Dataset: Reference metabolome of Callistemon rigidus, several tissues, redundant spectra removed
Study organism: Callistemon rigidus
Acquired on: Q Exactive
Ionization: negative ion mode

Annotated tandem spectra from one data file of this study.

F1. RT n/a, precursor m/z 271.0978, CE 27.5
LARGE [>30%]: 143.0504 [C10H7O-],227.0716 [C14H11O3- loss of C2H4O]
MEDIUM [5-30%]: 115.0555 [C9H7-],271.0973 [C16H15O4- precursor]
SMALL [<5%]: 119.0502,144.0538,145.0295,185.0609,228.0746,243.0296
ID: Ion formula C16H15O4-; adduct and structure open.

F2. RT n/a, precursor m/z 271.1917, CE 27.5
LARGE [>30%]: 209.1913 [C14H25O- loss of CH2O3],253.1811 [C15H25O3- loss of H2O],271.1917 [C15H27O4- precursor]
SMALL [<5%]: 210.1945,227.2020,254.1859
ID: Ion C15H27O4-, likely [M-H]- of C15H28O4; structure open.
Possible structures for C15H28O4 [M-H]- (probability): Pentadecanedioic acid, O=C(O)CCCCCCCCCCCCCC(=O)O (46%) | 2,6,10-trimethyldodecanedioic acid, CC(CCCC(C)CC(=O)O)CCCC(C)C(=O)O (4%) | not listed (50%)

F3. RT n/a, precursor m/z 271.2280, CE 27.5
LARGE [>30%]: 225.2225 [C15H29O- loss of CH2O2],271.2281 [C16H31O3- precursor]
SMALL [<5%]: 197.1905,223.2071 [C15H27O- loss of CH4O2],226.2261,253.2182
ID: Ion formula C16H31O3-; adduct and structure open. Likely class: Fatty Acyls.

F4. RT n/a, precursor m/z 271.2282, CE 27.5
LARGE [>30%]: 271.2280 [C16H31O3- precursor]
SMALL [<5%]: 211.2067 [C14H27O- loss of C2H4O2],225.2222 [C15H29O- loss of CH2O2],253.2179 [C16H29O2- loss of H2O],269.2123
ID: Ion formula C16H31O3-; adduct and structure open.

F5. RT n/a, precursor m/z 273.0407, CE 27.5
LARGE [>30%]: 273.0405 [C14H9O6- precursor]
MEDIUM [5-30%]: 109.0296 [C6H5O2-],111.0090 [C5H3O3-],123.0090,124.0169 [C6H4O3-•],203.0353 [C11H7O4- loss of C3H2O2],227.0347 [C13H7O4- loss of CH2O2],231.0295 [C12H7O5- loss of C2H2O],245.0461 [C13H9O5- loss of CO]
SMALL [<5%]: 67.0189 [C4H3O-],95.0142 [C5H3O2-],108.0218 [C6H4O2-•],159.0455 [C10H7O2-],175.0400 [C10H7O3- loss of C4H2O3],187.0399 [C11H7O3- loss of C3H2O3],201.0553 [C12H9O3- loss of C2O3],230.0225,255.0303
ID: Ion formula C14H9O6-; adduct and structure open.

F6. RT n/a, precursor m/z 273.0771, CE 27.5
LARGE [>30%]: 123.0453 [C7H7O2-],229.0870 [C14H13O3- loss of CO2],273.0769 [C15H13O5- precursor]
MEDIUM [5-30%]: 105.0347 [C7H5O-],147.0450 [C9H7O2-],187.0764 [C12H11O2- loss of C3H2O3]
SMALL [<5%]: 79.0556,81.0345,122.0378,185.0977 [C13H13O- loss of C2O4],230.0901
ID: Ion C15H13O5-, likely [M-H]- of C15H14O5; structure open.
Possible structures for C15H14O5 [M-H]- (probability): 10-deoxygerfelin, Cc1cc(O)cc(Oc2cc(C)c(C(=O)O)c(O)c2)c1 (28%) | not listed (72%)

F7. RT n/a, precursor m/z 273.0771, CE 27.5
LARGE [>30%]: 81.0346 [C5H5O-],119.0504 [C8H7O-],123.0454 [C7H7O2-],167.0351 [C8H7O4-],273.0770 [C15H13O5- precursor]
MEDIUM [5-30%]: 83.0139 [C4H3O2-],93.0346 [C6H5O-],99.0089,125.0246 [C6H5O3-],151.0038,173.1183,189.0558 [C11H9O3- loss of C4H4O2]
SMALL [<5%]: 57.0344 [C3H5O-],65.0032 [C4HO-],107.0139,168.0378,179.0355 [C9H7O4- loss of C6H6O]
ID: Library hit: phloretin; C15H14O5; [M-H]-; O=C(CCc1ccc(O)cc1)c1c(O)cc(O)cc1O.

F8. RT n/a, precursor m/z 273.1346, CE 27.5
LARGE [>30%]: 125.0974 [C8H13O-],187.0978 [C9H15O4- loss of C4H6O2]
MEDIUM [5-30%]: 97.0660 [C6H9O-],123.0819 [C8H11O-]
SMALL [<5%]: 57.0346,169.0875,188.1011
ID: Ion C13H21O6-, likely [M-H]- of C13H22O6; structure open.
Possible structures for C13H22O6 [M-H]- (probability): O=C(O)CCCCCCCC(=O)OCCCC(=O)O (in silico) (19%) | not listed (81%)

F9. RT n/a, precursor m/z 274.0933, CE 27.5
LARGE [>30%]: 75.0088 [C2H3O3-],136.0167 [C7H4O3-•],138.0324 [C7H6O3-•],167.0588 [C8H9NO3-•],182.0823 [C9H12NO3- loss of C2H4O4]
MEDIUM [5-30%]: 71.0139 [C3H3O2-],98.0249 [C4H4NO2-],115.0037 [C4H3O4-],123.0090,128.0357 [C5H6NO3-],140.0719 [C7H10NO2-],152.0355 [C7H6NO3-],170.0223 [C7H6O5-•],185.0455 [C8H9O5- loss of C3H7NO2],197.0694,212.0929 [C10H14NO4- loss of CH2O3],230.1033 [C10H16NO5- loss of CO2],274.0932 [C11H16NO7- precursor]
ID: Ion C11H16NO7-, likely [M-H]- of C11H17NO7; structure open.

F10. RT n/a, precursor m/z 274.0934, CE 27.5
LARGE [>30%]: 75.0088 [C2H3O3-],136.0168 [C7H4O3-•],138.0324 [C7H6O3-•],167.0590 [C8H9NO3-•],182.0823 [C9H12NO3- loss of C2H4O4]
MEDIUM [5-30%]: 108.0219,123.0090,137.0481,140.0719 [C7H10NO2-],152.0354 [C7H6NO3-],170.0220,180.0667 [C9H10NO3- loss of C2H6O4],185.0452 [C8H9O5- loss of C3H7NO2],196.0613 [C9H10NO4- loss of C2H6O3],197.0694 [C9H11NO4-•],212.0928 [C10H14NO4- loss of CH2O3],230.1029 [C10H16NO5- loss of CO2],274.0937 [C11H16NO7- precursor]
ID: Ion C11H16NO7-, likely [M-H]- of C11H17NO7; structure open.

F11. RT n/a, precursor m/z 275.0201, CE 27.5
LARGE [>30%]: 275.0199 [C13H7O7- precursor]
MEDIUM [5-30%]: 201.0195,203.0352 [C11H7O4- loss of C2O3],229.0143,257.0094,258.0165
SMALL [<5%]: 145.0297 [C9H5O2-],147.0455,157.0298,159.0457 [C10H7O2-],163.0403,173.0244,175.0398 [C10H7O3- loss of C3O4],185.0247,191.0351 [C10H7O4- loss of C3O3],219.0298 [C11H7O5- loss of C2O2],231.0303 [C12H7O5- loss of CO2],247.0254 [C12H7O6- loss of CO]
ID: Ion formula C13H7O7-; adduct and structure open.

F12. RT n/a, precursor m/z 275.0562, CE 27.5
LARGE [>30%]: 125.0246 [C6H5O3-],137.0246 [C7H5O3-],207.0665,275.0559 [C14H11O6- precursor]
MEDIUM [5-30%]: 83.0138 [C4H3O2-],109.0295 [C6H5O2-],147.0456 [C9H7O2-],149.0245 [C8H5O3-],159.0453 [C10H7O2-],161.0607 [C10H9O2-],171.0450 [C11H7O2-],187.0402 [C11H7O3- loss of C3H4O3],189.0559 [C11H9O3- loss of C3H2O3],191.0354 [C10H7O4- loss of C4H4O2],213.0559 [C13H9O3- loss of CH2O3],229.0504 [C13H9O4- loss of CH2O2],233.0457 [C12H9O5- loss of C2H2O],257.0456 [C14H9O5- loss of H2O]
ID: Ion formula C14H11O6-; adduct and structure open.
